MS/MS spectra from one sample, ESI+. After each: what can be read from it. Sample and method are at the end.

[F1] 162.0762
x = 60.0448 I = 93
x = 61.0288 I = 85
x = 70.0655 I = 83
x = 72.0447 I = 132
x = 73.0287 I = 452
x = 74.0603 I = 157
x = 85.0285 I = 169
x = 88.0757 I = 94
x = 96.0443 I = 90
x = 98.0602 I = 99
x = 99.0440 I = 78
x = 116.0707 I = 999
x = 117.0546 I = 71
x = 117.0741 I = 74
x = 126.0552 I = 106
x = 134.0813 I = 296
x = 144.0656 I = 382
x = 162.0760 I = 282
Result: The ion is C6H12NO4+. Confidence 1.00. Observed at 265 s.
Fragment ions: 162.0760: C6H12NO4+ (precursor); 144.0656: C6H10NO3+ loss of H2O; 134.0813: C5H12NO3+ loss of CO; 126.0552: C6H8NO2+ loss of 2 H2O; 117.0546: C5H9O3+ loss of CH3NO; 116.0707: C5H10NO2+ loss of CH2O2; 99.0440: C5H7O2+ loss of CH5NO2; 98.0602: C5H8NO+ loss of CH2O2 + H2O; 96.0443: C5H6NO+ loss of CH6O3; 88.0757: C4H10NO+ loss of C2H2O3; 85.0285: C4H5O2+ loss of C2H7NO2; 74.0603: C3H8NO+ loss of C3H4O3; 73.0287: C3H5O2+ loss of C3H7NO2; 72.0447: C3H6NO+ loss of C3H6O3; 70.0655: C4H8N+ loss of C2H4O4; 61.0288: C2H5O2+; 60.0448: C2H6NO+

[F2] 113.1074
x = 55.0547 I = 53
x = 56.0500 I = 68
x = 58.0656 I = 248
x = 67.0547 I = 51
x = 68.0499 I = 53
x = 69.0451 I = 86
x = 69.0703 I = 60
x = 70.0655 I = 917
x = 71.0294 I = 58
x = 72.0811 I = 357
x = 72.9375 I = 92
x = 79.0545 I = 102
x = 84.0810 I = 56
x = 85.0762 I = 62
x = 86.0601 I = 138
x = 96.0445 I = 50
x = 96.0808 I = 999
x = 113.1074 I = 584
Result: The ion is C6H13N2+. Confidence 1.00. Observed at 265 s.
Fragment ions: 113.1074: C6H13N2+ (precursor); 96.0808: C6H10N+ loss of NH3; 85.0762: C4H9N2+ loss of C2H4; 84.0810: C5H10N+ loss of CH3N; 72.0811: C4H10N+ loss of C2H3N; 70.0655: C4H8N+ loss of C2H5N; 69.0703: C5H9+ loss of CH4N2; 69.0451: C3H5N2+ loss of C3H8; 68.0499: C4H6N+ loss of C2H7N; 67.0547: C5H7+ loss of CH6N2; 58.0656: C3H8N+ loss of C3H5N; 56.0500: C3H6N+ loss of C3H7N; 55.0547: C4H7+ loss of C2H6N2

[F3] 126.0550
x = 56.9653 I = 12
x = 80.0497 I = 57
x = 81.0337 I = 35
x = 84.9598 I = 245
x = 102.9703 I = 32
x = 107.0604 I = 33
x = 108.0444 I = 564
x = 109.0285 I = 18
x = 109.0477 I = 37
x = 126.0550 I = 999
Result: Likely formula C6H7NO2 ([M+H]+, ion C6H8NO2+). Confidence 0.96. Observed at 267 s.
Structure candidates for C6H7NO2 [M+H]+, most likely first: 4-aminobenzene-1,3-diol, Nc1ccc(O)cc1O 0.11; 4-Aminocatechol, Nc1ccc(O)c(O)c1 0.11; 3-aminobenzene-1,2-diol, Nc1cccc(O)c1O 0.07; 2-aminobenzene-1,3-diol, Nc1c(O)cccc1O 0.05; aminohydroquinone, Nc1cc(O)ccc1O 0.04; not listed 0.62
Fragment ions: 126.0550: C6H8NO2+ (precursor); 108.0444: C6H6NO+ loss of H2O; 81.0337: C5H5O+ loss of CH3NO; 80.0497: C5H6N+ loss of CH2O2

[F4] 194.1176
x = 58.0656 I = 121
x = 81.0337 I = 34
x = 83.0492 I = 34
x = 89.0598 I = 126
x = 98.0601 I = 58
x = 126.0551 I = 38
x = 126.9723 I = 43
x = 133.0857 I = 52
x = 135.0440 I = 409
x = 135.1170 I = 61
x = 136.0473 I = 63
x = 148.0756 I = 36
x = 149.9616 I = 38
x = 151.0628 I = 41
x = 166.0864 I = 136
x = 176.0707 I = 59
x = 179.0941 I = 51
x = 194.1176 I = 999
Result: The ion is C11H16NO2+. Confidence 0.97. Observed at 269 s.
Fragment ions: 194.1176: C11H16NO2+ (precursor); 179.0941: C10H13NO2+•; 166.0864: C9H12NO2+ loss of C2H4; 151.0628: C8H9NO2+•; 148.0756: C9H10NO+ loss of C2H6O; 135.1170: C10H15+ loss of CHNO2; 135.0440: C8H7O2+ loss of C3H9N; 126.0551: C6H8NO2+ loss of C5H8; 98.0601: C5H8NO+ loss of C6H8O; 83.0492: C5H7O+; 81.0337: C5H5O+; 58.0656: C3H8N+

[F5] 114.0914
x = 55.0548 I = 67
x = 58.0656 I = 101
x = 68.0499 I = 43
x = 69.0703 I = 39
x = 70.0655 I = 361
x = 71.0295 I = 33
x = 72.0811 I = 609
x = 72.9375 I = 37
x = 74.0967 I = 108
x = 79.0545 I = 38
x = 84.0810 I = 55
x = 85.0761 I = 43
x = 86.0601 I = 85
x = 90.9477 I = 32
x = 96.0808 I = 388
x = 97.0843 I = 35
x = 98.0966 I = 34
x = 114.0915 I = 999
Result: The ion is C6H12NO+. Confidence 1.00. Observed at 269 s.
Fragment ions: 114.0915: C6H12NO+ (precursor); 96.0808: C6H10N+ loss of H2O; 86.0601: C4H8NO+ loss of C2H4; 84.0810: C5H10N+ loss of CH2O; 79.0545: C6H7+ loss of H2O + NH3; 72.0811: C4H10N+ loss of C2H2O; 70.0655: C4H8N+ loss of C2H4O; 69.0703: C5H9+ loss of CH3NO; 68.0499: C4H6N+ loss of C2H6O; 58.0656: C3H8N+ loss of C3H4O; 55.0548: C4H7+ loss of C2H5NO

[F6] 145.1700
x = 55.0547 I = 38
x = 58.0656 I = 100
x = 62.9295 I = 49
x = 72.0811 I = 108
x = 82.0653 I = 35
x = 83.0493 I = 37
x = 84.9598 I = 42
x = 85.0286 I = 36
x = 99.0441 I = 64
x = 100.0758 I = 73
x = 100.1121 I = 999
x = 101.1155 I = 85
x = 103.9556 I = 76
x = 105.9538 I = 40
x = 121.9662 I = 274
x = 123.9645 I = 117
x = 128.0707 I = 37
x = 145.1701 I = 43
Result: Likely formula C8H20N2 ([M+H]+, ion C8H21N2+). Class: Organonitrogen compounds. Confidence 0.90. Observed at 272 s.
Structure candidates for C8H20N2 [M+H]+, most likely first: N,N'-diethylbutane-1,4-diamine, CCNCCCCNCC 0.32; not listed 0.68
Fragment ions: 145.1701: C8H21N2+ (precursor); 100.1121: C6H14N+ loss of C2H7N; 72.0811: C4H10N+ loss of C4H11N; 58.0656: C3H8N+ loss of C5H13N

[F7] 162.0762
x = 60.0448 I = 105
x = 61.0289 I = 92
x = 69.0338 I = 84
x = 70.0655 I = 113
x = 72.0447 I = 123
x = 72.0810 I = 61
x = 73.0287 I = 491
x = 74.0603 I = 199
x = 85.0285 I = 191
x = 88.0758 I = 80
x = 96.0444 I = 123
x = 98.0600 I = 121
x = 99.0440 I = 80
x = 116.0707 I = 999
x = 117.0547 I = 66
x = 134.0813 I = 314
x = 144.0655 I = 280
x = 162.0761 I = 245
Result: The ion is C6H12NO4+. Confidence 1.00. Observed at 275 s.
Fragment ions: 162.0761: C6H12NO4+ (precursor); 144.0655: C6H10NO3+ loss of H2O; 134.0813: C5H12NO3+ loss of CO; 117.0547: C5H9O3+ loss of CH3NO; 116.0707: C5H10NO2+ loss of CH2O2; 99.0440: C5H7O2+ loss of CH5NO2; 98.0600: C5H8NO+ loss of CH2O2 + H2O; 96.0444: C5H6NO+ loss of CH6O3; 88.0758: C4H10NO+ loss of C2H2O3; 85.0285: C4H5O2+ loss of C2H7NO2; 74.0603: C3H8NO+ loss of C3H4O3; 73.0287: C3H5O2+ loss of C3H7NO2; 72.0810: C4H10N+ loss of C2H2O4; 72.0447: C3H6NO+ loss of C3H6O3; 70.0655: C4H8N+ loss of C2H4O4; 69.0338: C4H5O+ loss of C2H7NO3; 61.0289: C2H5O2+; 60.0448: C2H6NO+

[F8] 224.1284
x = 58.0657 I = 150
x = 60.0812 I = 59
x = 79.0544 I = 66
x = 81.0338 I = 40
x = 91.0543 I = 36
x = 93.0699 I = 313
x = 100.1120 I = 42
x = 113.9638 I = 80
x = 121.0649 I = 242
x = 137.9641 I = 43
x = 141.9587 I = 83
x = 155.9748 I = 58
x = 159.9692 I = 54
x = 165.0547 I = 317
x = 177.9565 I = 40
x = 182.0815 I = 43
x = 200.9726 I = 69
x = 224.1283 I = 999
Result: The ion is C12H18NO3+. Confidence 1.00. Observed at 275 s.
Fragment ions: 224.1283: C12H18NO3+ (precursor); 182.0815: C9H12NO3+ loss of C3H6; 165.0547: C9H9O3+ loss of C3H9N; 121.0649: C8H9O+; 100.1120: C6H14N+; 93.0699: C7H9+; 91.0543: C7H7+; 81.0338: C5H5O+; 79.0544: C6H7+; 60.0812: C3H10N+; 58.0657: C3H8N+

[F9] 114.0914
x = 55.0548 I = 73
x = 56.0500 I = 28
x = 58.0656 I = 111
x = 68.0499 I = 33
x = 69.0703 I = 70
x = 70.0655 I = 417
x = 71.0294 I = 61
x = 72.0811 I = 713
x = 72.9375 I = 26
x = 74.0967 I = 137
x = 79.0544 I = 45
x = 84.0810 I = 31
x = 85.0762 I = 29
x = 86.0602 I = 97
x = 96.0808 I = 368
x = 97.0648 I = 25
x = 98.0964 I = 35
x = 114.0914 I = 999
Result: The ion is C6H12NO+. Confidence 1.00. Observed at 281 s.
Fragment ions: 114.0914: C6H12NO+ (precursor); 96.0808: C6H10N+ loss of H2O; 86.0602: C4H8NO+ loss of C2H4; 84.0810: C5H10N+ loss of CH2O; 79.0544: C6H7+ loss of H2O + NH3; 72.0811: C4H10N+ loss of C2H2O; 70.0655: C4H8N+ loss of C2H4O; 69.0703: C5H9+ loss of CH3NO; 68.0499: C4H6N+ loss of C2H6O; 58.0656: C3H8N+ loss of C3H4O; 55.0548: C4H7+ loss of C2H5NO

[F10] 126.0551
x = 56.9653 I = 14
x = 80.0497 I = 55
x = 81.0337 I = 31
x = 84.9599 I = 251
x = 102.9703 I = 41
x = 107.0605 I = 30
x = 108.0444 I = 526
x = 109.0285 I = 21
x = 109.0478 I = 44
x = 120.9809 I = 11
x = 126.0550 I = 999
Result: Likely formula C6H7NO2 ([M+H]+, ion C6H8NO2+). Class: Phenols. Confidence 0.96. Observed at 281 s.
Structure candidates for C6H7NO2 [M+H]+, most likely first: 4-aminobenzene-1,3-diol, Nc1ccc(O)cc1O 0.11; 4-Aminocatechol, Nc1ccc(O)c(O)c1 0.11; 3-aminobenzene-1,2-diol, Nc1cccc(O)c1O 0.07; 2-aminobenzene-1,3-diol, Nc1c(O)cccc1O 0.05; aminohydroquinone, Nc1cc(O)ccc1O 0.04; not listed 0.62
Fragment ions: 126.0550: C6H8NO2+ (precursor); 108.0444: C6H6NO+ loss of H2O; 81.0337: C5H5O+ loss of CH3NO; 80.0497: C5H6N+ loss of CH2O2

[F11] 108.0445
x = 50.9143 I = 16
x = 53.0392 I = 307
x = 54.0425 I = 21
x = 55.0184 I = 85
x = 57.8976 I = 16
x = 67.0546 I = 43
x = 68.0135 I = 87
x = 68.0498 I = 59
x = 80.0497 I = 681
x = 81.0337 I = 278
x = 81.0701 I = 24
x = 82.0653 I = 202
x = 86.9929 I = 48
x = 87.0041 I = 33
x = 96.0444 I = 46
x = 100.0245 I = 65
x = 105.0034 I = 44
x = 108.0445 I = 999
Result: The ion is C6H6NO+. Confidence 0.99. Observed at 281 s.
Structure candidates, most likely first: 3-amino-4-hydroxycyclohexa-2,5-dien-1-one, NC1=CC(=O)C=CC1O as [M+H-H2O]+ 0.09; Pyridine-3-carbaldehyde, O=Cc1cccnc1 as [M+H]+ 0.05; not listed 0.86
Fragment ions: 108.0445: C6H6NO+ (precursor); 81.0337: C5H5O+ loss of HCN; 80.0497: C5H6N+ loss of CO; 68.0135: C3H2NO+ loss of C3H4; 55.0184: C3H3O+ loss of C3H3N; 53.0392: C4H5+ loss of C2HNO

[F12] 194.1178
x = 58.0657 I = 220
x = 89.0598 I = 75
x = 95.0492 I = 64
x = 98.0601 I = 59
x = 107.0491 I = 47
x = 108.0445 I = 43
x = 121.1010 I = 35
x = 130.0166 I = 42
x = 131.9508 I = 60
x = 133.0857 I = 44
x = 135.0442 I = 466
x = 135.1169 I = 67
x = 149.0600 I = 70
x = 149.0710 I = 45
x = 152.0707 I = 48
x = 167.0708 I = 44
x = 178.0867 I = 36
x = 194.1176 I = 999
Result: The ion is C11H16NO2+. Confidence 0.99. Observed at 282 s.
Structure candidates, most likely first: (3-carboxyphenyl)methyl-trimethylazanium, C[N+](C)(C)Cc1cccc(C(=O)O)c1 as [M]+ 0.22; (4-carboxyphenyl)methyl-trimethylazanium, C[N+](C)(C)Cc1ccc(C(=O)O)cc1 as [M]+ 0.17; 1,3-Benzodioxolylbutanamine, CCC(N)Cc1ccc2c(c1)OCO2 as [M+H]+ 0.11; C[N+](C)(C)CC(=O)c1ccc(O)cc1 as [M]+ (in silico) 0.03; not listed 0.47
Fragment ions: 194.1176: C11H16NO2+ (precursor); 178.0867: C10H12NO2+ loss of CH4; 152.0707: C8H10NO2+ loss of C3H6; 149.0600: C9H9O2+ loss of C2H7N; 135.1169: C10H15+ loss of CHNO2; 135.0442: C8H7O2+ loss of C3H9N; 121.1010: C9H13+ loss of C2H3NO2; 108.0445: C6H6NO+ loss of C5H10O; 107.0491: C7H7O+ loss of C4H9NO; 98.0601: C5H8NO+ loss of C6H8O; 95.0492: C6H7O+ loss of C5H9NO; 58.0657: C3H8N+

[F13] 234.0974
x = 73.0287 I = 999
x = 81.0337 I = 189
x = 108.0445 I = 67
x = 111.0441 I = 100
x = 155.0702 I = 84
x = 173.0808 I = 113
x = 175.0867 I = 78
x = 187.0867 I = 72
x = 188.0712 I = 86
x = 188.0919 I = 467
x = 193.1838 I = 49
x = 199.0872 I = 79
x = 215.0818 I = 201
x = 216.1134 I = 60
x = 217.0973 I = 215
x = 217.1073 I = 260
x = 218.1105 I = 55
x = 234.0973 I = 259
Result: The ion is C9H16NO6+. Confidence 0.97. Observed at 285 s.
Structure candidates for C9H15NO6 [M+H]+, most likely first: 2-[bis(2-formyloxyethyl)amino]ethyl formate, O=COCCN(CCOC=O)CCOC=O 0.17; 2-[(1-carboxy-2-methylpropyl)amino]butanedioic acid, CC(C)C(NC(CC(=O)O)C(=O)O)C(=O)O 0.04; 2-[[(1S)-1-carboxyethyl]amino]hexanedioic acid, CC(NC(CCCC(=O)O)C(=O)O)C(=O)O 0.03; not listed 0.76
Fragment ions: 234.0973: C9H16NO6+ (precursor); 188.0919: C8H14NO4+ loss of CH2O2; 173.0808: C8H13O4+ loss of CH3NO2; 155.0702: C8H11O3+ loss of CH5NO3; 111.0441: C6H7O2+; 108.0445: C6H6NO+; 81.0337: C5H5O+; 73.0287: C3H5O2+

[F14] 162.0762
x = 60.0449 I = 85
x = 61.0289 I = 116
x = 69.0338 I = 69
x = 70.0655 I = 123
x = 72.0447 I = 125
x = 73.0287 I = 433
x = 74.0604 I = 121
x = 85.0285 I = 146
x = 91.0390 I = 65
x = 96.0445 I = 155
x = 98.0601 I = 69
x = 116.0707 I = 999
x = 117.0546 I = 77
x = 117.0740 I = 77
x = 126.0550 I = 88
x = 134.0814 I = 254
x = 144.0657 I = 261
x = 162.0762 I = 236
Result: The ion is C6H12NO4+. Confidence 1.00. Observed at 286 s.
Fragment ions: 162.0762: C6H12NO4+ (precursor); 144.0657: C6H10NO3+ loss of H2O; 134.0814: C5H12NO3+ loss of CO; 126.0550: C6H8NO2+ loss of 2 H2O; 117.0546: C5H9O3+ loss of CH3NO; 116.0707: C5H10NO2+ loss of CH2O2; 98.0601: C5H8NO+ loss of CH2O2 + H2O; 96.0445: C5H6NO+ loss of CH6O3; 91.0390: C3H7O3+ loss of C3H5NO; 85.0285: C4H5O2+ loss of C2H7NO2; 74.0604: C3H8NO+ loss of C3H4O3; 73.0287: C3H5O2+ loss of C3H7NO2; 72.0447: C3H6NO+ loss of C3H6O3; 70.0655: C4H8N+ loss of C2H4O4; 69.0338: C4H5O+ loss of C2H7NO3; 61.0289: C2H5O2+; 60.0449: C2H6NO+

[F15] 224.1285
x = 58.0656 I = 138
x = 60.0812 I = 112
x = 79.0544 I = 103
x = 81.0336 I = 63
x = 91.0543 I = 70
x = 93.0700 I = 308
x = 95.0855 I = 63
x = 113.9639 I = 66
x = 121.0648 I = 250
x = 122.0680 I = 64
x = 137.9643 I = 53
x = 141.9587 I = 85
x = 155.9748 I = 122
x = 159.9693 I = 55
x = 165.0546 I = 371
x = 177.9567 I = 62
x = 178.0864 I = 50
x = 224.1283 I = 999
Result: The ion is C12H18NO3+. Confidence 1.00. Observed at 286 s.
Fragment ions: 224.1283: C12H18NO3+ (precursor); 178.0864: C10H12NO2+ loss of C2H6O; 165.0546: C9H9O3+ loss of C3H9N; 121.0648: C8H9O+; 95.0855: C7H11+; 93.0700: C7H9+; 91.0543: C7H7+; 81.0336: C5H5O+; 79.0544: C6H7+; 60.0812: C3H10N+; 58.0656: C3H8N+

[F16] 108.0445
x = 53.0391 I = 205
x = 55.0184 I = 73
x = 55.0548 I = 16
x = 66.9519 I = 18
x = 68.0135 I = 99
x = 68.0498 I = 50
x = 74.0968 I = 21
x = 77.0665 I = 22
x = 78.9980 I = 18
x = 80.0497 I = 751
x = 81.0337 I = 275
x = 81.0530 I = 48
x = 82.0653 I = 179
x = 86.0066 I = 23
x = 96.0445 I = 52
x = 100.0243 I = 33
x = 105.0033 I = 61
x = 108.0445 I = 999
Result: The ion is C6H6NO+. Confidence 0.99. Observed at 292 s.
Structure candidates, most likely first: 3-amino-4-hydroxycyclohexa-2,5-dien-1-one, NC1=CC(=O)C=CC1O as [M+H-H2O]+ 0.09; Pyridine-3-carbaldehyde, O=Cc1cccnc1 as [M+H]+ 0.05; not listed 0.86
Fragment ions: 108.0445: C6H6NO+ (precursor); 81.0337: C5H5O+ loss of HCN; 80.0497: C5H6N+ loss of CO; 68.0135: C3H2NO+ loss of C3H4; 55.0184: C3H3O+ loss of C3H3N; 53.0391: C4H5+ loss of C2HNO

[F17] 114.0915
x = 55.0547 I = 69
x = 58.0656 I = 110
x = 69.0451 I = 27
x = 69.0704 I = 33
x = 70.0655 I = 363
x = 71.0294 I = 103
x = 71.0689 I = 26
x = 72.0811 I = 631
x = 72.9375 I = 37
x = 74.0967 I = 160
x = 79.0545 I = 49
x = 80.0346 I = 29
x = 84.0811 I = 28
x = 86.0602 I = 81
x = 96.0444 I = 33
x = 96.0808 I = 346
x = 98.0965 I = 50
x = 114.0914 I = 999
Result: The ion is C6H12NO+. Confidence 1.00. Observed at 292 s.
Fragment ions: 114.0914: C6H12NO+ (precursor); 96.0808: C6H10N+ loss of H2O; 86.0602: C4H8NO+ loss of C2H4; 84.0811: C5H10N+ loss of CH2O; 79.0545: C6H7+ loss of H2O + NH3; 72.0811: C4H10N+ loss of C2H2O; 70.0655: C4H8N+ loss of C2H4O; 69.0704: C5H9+ loss of CH3NO; 58.0656: C3H8N+ loss of C3H4O; 55.0547: C4H7+ loss of C2H5NO

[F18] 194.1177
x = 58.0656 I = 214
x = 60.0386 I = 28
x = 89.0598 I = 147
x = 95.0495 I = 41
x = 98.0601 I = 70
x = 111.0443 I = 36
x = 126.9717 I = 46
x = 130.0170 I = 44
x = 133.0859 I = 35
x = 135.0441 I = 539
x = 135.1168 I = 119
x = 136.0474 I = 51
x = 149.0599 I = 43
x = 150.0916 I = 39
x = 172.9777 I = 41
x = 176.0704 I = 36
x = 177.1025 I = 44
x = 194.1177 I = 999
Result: The ion is C11H16NO2+. Confidence 0.99. Observed at 292 s.
Structure candidates, most likely first: (3-carboxyphenyl)methyl-trimethylazanium, C[N+](C)(C)Cc1cccc(C(=O)O)c1 as [M]+ 0.22; (4-carboxyphenyl)methyl-trimethylazanium, C[N+](C)(C)Cc1ccc(C(=O)O)cc1 as [M]+ 0.17; 1,3-Benzodioxolylbutanamine, CCC(N)Cc1ccc2c(c1)OCO2 as [M+H]+ 0.11; C[N+](C)(C)CC(=O)c1ccc(O)cc1 as [M]+ (in silico) 0.03; not listed 0.47
Fragment ions: 194.1177: C11H16NO2+ (precursor); 150.0916: C9H12NO+ loss of C2H4O; 149.0599: C9H9O2+ loss of C2H7N; 135.1168: C10H15+ loss of CHNO2; 135.0441: C8H7O2+ loss of C3H9N; 111.0443: C6H7O2+ loss of C5H9N; 98.0601: C5H8NO+ loss of C6H8O; 95.0495: C6H7O+ loss of C5H9NO; 58.0656: C3H8N+

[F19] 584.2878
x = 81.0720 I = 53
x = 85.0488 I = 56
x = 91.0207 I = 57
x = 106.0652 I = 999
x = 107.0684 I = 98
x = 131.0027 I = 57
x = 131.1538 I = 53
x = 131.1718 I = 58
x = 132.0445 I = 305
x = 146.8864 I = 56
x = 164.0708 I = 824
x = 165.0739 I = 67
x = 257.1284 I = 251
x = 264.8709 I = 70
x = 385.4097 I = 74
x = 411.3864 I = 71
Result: No confident match or formula. Observed at 294 s.

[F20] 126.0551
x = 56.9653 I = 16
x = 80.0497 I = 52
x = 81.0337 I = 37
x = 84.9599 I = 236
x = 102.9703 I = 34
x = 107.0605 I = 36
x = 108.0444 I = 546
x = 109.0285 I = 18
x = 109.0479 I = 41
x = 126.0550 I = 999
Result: Likely formula C6H7NO2 ([M+H]+, ion C6H8NO2+). Class: Phenols. Confidence 0.96. Observed at 295 s.
Structure candidates for C6H7NO2 [M+H]+, most likely first: 4-aminobenzene-1,3-diol, Nc1ccc(O)cc1O 0.11; 4-Aminocatechol, Nc1ccc(O)c(O)c1 0.11; 3-aminobenzene-1,2-diol, Nc1cccc(O)c1O 0.07; 2-aminobenzene-1,3-diol, Nc1c(O)cccc1O 0.05; aminohydroquinone, Nc1cc(O)ccc1O 0.04; not listed 0.62
Fragment ions: 126.0550: C6H8NO2+ (precursor); 108.0444: C6H6NO+ loss of H2O; 81.0337: C5H5O+ loss of CH3NO; 80.0497: C5H6N+ loss of CH2O2

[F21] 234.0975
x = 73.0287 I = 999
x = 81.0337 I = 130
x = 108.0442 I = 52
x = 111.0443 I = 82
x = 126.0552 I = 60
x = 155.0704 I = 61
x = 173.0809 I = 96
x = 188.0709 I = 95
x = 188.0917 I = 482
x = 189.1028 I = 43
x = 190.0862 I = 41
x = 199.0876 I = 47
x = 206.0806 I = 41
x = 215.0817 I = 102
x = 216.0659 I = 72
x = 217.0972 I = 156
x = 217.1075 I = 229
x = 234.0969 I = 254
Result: The ion is C9H16NO6+. Confidence 0.97. Observed at 296 s.
Structure candidates for C9H15NO6 [M+H]+, most likely first: 2-[bis(2-formyloxyethyl)amino]ethyl formate, O=COCCN(CCOC=O)CCOC=O 0.17; 2-[(1-carboxy-2-methylpropyl)amino]butanedioic acid, CC(C)C(NC(CC(=O)O)C(=O)O)C(=O)O 0.04; 2-[[(1S)-1-carboxyethyl]amino]hexanedioic acid, CC(NC(CCCC(=O)O)C(=O)O)C(=O)O 0.03; not listed 0.76
Fragment ions: 234.0969: C9H16NO6+ (precursor); 188.0917: C8H14NO4+ loss of CH2O2; 173.0809: C8H13O4+ loss of CH3NO2; 155.0704: C8H11O3+ loss of CH5NO3; 126.0552: C6H8NO2+; 111.0443: C6H7O2+; 108.0442: C6H6NO+; 81.0337: C5H5O+; 73.0287: C3H5O2+

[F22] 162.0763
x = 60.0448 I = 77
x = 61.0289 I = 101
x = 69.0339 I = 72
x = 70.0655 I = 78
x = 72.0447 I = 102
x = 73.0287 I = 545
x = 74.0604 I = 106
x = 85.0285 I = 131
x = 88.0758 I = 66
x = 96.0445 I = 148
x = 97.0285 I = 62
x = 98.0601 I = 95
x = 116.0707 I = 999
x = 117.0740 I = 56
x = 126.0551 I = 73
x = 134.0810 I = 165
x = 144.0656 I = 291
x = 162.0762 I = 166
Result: The ion is C6H12NO4+. Confidence 1.00. Observed at 297 s.
Fragment ions: 162.0762: C6H12NO4+ (precursor); 144.0656: C6H10NO3+ loss of H2O; 134.0810: C5H12NO3+ loss of CO; 126.0551: C6H8NO2+ loss of 2 H2O; 116.0707: C5H10NO2+ loss of CH2O2; 98.0601: C5H8NO+ loss of CH2O2 + H2O; 97.0285: C5H5O2+ loss of CH7NO2; 96.0445: C5H6NO+ loss of CH6O3; 88.0758: C4H10NO+ loss of C2H2O3; 85.0285: C4H5O2+ loss of C2H7NO2; 74.0604: C3H8NO+ loss of C3H4O3; 73.0287: C3H5O2+ loss of C3H7NO2; 72.0447: C3H6NO+ loss of C3H6O3; 70.0655: C4H8N+ loss of C2H4O4; 69.0339: C4H5O+ loss of C2H7NO3; 61.0289: C2H5O2+; 60.0448: C2H6NO+

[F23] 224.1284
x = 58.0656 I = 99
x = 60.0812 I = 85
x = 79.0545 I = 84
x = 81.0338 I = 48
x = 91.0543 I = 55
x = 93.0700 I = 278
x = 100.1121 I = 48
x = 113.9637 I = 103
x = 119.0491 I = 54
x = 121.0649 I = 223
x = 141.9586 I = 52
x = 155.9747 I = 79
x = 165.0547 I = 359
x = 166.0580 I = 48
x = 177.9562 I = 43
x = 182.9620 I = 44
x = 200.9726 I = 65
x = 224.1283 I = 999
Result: The ion is C12H18NO3+. Confidence 1.00. Observed at 297 s.
Fragment ions: 224.1283: C12H18NO3+ (precursor); 165.0547: C9H9O3+ loss of C3H9N; 121.0649: C8H9O+; 119.0491: C8H7O+; 100.1121: C6H14N+; 93.0700: C7H9+; 91.0543: C7H7+; 81.0338: C5H5O+; 79.0545: C6H7+; 60.0812: C3H10N+; 58.0656: C3H8N+

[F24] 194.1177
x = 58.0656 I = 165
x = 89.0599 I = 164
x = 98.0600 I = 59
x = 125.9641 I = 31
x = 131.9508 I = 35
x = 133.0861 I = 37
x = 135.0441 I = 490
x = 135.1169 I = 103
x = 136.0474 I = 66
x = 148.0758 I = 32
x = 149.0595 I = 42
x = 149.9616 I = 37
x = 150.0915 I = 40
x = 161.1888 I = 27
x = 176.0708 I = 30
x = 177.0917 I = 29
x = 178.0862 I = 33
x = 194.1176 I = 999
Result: The ion is C11H16NO2+. Confidence 0.99. Observed at 303 s.
Structure candidates, most likely first: (3-carboxyphenyl)methyl-trimethylazanium, C[N+](C)(C)Cc1cccc(C(=O)O)c1 as [M]+ 0.22; (4-carboxyphenyl)methyl-trimethylazanium, C[N+](C)(C)Cc1ccc(C(=O)O)cc1 as [M]+ 0.17; 1,3-Benzodioxolylbutanamine, CCC(N)Cc1ccc2c(c1)OCO2 as [M+H]+ 0.11; C[N+](C)(C)CC(=O)c1ccc(O)cc1 as [M]+ (in silico) 0.03; not listed 0.47
Fragment ions: 194.1176: C11H16NO2+ (precursor); 178.0862: C10H12NO2+ loss of CH4; 177.0917: C11H13O2+ loss of NH3; 150.0915: C9H12NO+ loss of C2H4O; 149.0595: C9H9O2+ loss of C2H7N; 148.0758: C9H10NO+ loss of C2H6O; 135.1169: C10H15+ loss of CHNO2; 135.0441: C8H7O2+ loss of C3H9N; 98.0600: C5H8NO+ loss of C6H8O; 58.0656: C3H8N+

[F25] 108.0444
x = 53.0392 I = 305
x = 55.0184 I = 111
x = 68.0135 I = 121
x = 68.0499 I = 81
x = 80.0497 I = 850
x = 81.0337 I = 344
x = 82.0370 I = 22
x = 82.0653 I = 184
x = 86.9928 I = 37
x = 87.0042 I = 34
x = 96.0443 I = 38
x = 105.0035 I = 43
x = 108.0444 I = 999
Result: The ion is C6H6NO+. Confidence 0.99. Observed at 303 s.
Structure candidates, most likely first: 3-amino-4-hydroxycyclohexa-2,5-dien-1-one, NC1=CC(=O)C=CC1O as [M+H-H2O]+ 0.09; Pyridine-3-carbaldehyde, O=Cc1cccnc1 as [M+H]+ 0.05; not listed 0.86
Fragment ions: 108.0444: C6H6NO+ (precursor); 81.0337: C5H5O+ loss of HCN; 80.0497: C5H6N+ loss of CO; 68.0135: C3H2NO+ loss of C3H4; 55.0184: C3H3O+ loss of C3H3N; 53.0392: C4H5+ loss of C2HNO

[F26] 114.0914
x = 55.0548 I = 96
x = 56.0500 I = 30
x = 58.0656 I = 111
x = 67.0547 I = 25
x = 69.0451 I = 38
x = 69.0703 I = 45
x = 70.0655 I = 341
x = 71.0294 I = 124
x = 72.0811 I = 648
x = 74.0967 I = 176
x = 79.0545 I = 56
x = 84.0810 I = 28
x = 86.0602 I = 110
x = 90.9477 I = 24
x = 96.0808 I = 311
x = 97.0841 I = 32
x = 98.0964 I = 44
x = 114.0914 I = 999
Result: The ion is C6H12NO+. Confidence 1.00. Observed at 303 s.
Fragment ions: 114.0914: C6H12NO+ (precursor); 96.0808: C6H10N+ loss of H2O; 86.0602: C4H8NO+ loss of C2H4; 84.0810: C5H10N+ loss of CH2O; 79.0545: C6H7+ loss of H2O + NH3; 72.0811: C4H10N+ loss of C2H2O; 70.0655: C4H8N+ loss of C2H4O; 69.0703: C5H9+ loss of CH3NO; 58.0656: C3H8N+ loss of C3H4O; 56.0500: C3H6N+ loss of C3H6O; 55.0548: C4H7+ loss of C2H5NO

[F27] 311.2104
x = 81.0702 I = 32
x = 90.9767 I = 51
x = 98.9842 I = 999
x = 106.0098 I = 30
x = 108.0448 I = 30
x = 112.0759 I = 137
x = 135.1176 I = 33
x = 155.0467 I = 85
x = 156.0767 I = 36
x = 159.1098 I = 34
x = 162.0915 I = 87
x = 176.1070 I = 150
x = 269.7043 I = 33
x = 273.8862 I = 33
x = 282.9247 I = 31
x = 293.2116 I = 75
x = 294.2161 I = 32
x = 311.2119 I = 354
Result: Unknown. Observed at 304 s.

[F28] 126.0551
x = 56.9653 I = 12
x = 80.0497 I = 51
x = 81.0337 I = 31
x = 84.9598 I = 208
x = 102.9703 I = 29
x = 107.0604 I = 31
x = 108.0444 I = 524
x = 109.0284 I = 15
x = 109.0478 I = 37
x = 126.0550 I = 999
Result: Likely formula C6H7NO2 ([M+H]+, ion C6H8NO2+). Class: Phenols. Confidence 0.96. Observed at 306 s.
Structure candidates for C6H7NO2 [M+H]+, most likely first: 4-aminobenzene-1,3-diol, Nc1ccc(O)cc1O 0.11; 4-Aminocatechol, Nc1ccc(O)c(O)c1 0.11; 3-aminobenzene-1,2-diol, Nc1cccc(O)c1O 0.07; 2-aminobenzene-1,3-diol, Nc1c(O)cccc1O 0.05; aminohydroquinone, Nc1cc(O)ccc1O 0.04; not listed 0.62
Fragment ions: 126.0550: C6H8NO2+ (precursor); 108.0444: C6H6NO+ loss of H2O; 81.0337: C5H5O+ loss of CH3NO; 80.0497: C5H6N+ loss of CH2O2

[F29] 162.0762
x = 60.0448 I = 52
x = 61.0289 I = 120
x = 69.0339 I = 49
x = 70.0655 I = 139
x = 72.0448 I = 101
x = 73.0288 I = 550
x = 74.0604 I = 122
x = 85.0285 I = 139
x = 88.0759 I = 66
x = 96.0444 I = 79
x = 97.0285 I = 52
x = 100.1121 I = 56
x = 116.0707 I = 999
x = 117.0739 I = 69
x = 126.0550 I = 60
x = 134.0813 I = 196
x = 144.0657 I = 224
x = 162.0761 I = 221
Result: The ion is C6H12NO4+. Confidence 1.00. Observed at 307 s.
Fragment ions: 162.0761: C6H12NO4+ (precursor); 144.0657: C6H10NO3+ loss of H2O; 134.0813: C5H12NO3+ loss of CO; 126.0550: C6H8NO2+ loss of 2 H2O; 116.0707: C5H10NO2+ loss of CH2O2; 97.0285: C5H5O2+ loss of CH7NO2; 96.0444: C5H6NO+ loss of CH6O3; 88.0759: C4H10NO+ loss of C2H2O3; 85.0285: C4H5O2+ loss of C2H7NO2; 74.0604: C3H8NO+ loss of C3H4O3; 73.0288: C3H5O2+ loss of C3H7NO2; 72.0448: C3H6NO+ loss of C3H6O3; 70.0655: C4H8N+ loss of C2H4O4; 69.0339: C4H5O+ loss of C2H7NO3; 61.0289: C2H5O2+; 60.0448: C2H6NO+

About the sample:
Source: Homo sapiens
Acquired on: Q Exactive
Study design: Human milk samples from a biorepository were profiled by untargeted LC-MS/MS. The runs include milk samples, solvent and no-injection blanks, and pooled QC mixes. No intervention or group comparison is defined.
Material: human milk
Tags: Human milk, Breastmilk
